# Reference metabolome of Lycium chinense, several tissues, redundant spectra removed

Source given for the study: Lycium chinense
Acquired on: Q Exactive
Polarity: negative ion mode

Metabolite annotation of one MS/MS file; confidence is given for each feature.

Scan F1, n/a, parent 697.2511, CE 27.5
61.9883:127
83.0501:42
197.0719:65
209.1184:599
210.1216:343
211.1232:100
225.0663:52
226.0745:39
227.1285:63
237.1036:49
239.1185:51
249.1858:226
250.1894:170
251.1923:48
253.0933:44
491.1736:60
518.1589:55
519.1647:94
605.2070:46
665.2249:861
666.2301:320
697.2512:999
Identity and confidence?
Unknown.

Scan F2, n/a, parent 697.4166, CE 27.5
59.0138:999 "C2H3O2-"
61.9883:47
71.0138:128 "C3H3O2-"
89.0244:209 "C3H5O3-"
101.0244:78 "C4H5O3-"
113.0245:64 "C5H5O3-"
119.0349:101 "C4H7O4-"
179.0562:83 "C6H11O6-"
Which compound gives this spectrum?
Ion formula C37H61O12-; adduct and structure open.

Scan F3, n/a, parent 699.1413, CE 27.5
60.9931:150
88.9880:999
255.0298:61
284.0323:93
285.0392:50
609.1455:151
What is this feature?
No confident match or formula.

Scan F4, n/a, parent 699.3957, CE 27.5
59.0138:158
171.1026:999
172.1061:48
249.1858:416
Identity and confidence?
Unassigned.

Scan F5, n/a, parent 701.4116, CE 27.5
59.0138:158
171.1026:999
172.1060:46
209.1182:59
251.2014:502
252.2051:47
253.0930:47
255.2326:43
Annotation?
Unassigned.

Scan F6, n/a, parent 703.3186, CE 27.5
59.0139:104 "C2H3O2-"
61.9883:54
69.0345:28 "C4H5O-"
71.0138:88 "C3H3O2-"
85.0294:29 "C4H5O2-"
89.0245:51 "C3H5O3-"
99.0087:42 "C4H3O3-"
101.0243:61 "C4H5O3-"
113.0246:43 "C5H5O3-"
179.1073:34 "C11H15O2-"
181.1233:73 "C11H17O2-"
197.1183:508 "C11H17O3-"
198.1214:38
199.1340:306 "C11H19O3-"
207.1031:44 "C12H15O3-"
225.1136:87 "C12H17O4-"
241.1075:36
243.1236:36 "C12H19O5-"
541.2665:29 "C27H41O11-"
659.3293:30 "C32H51O14-"
685.3069:110
703.3181:999 "C33H51O16- (precursor)"
What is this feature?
Ion formula C33H51O16-; adduct and structure open.

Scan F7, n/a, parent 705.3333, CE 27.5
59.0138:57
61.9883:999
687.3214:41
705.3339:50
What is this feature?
No annotation.

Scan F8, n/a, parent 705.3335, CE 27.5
59.0138:140 "C2H3O2-"
61.9883:999
71.0138:111 "C3H3O2-"
89.0244:70 "C3H5O3-"
99.0088:96 "C4H3O3-"
101.0244:62 "C4H5O3-"
113.0245:50 "C5H5O3-"
163.1128:53
171.1028:116 "C9H15O3-"
181.1234:106 "C11H17O2-"
197.1184:43 "C11H17O3-"
199.1345:63 "C11H19O3-"
207.1026:116
225.1132:237
243.1237:100
633.3128:302
634.3164:75
687.3221:296 "C36H41F2N8O4-"
688.3259:70
705.3303:99 "C36H43F2N8O5- (precursor)"
Which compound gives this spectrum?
The ion is best explained as C36H43F2N8O5-.
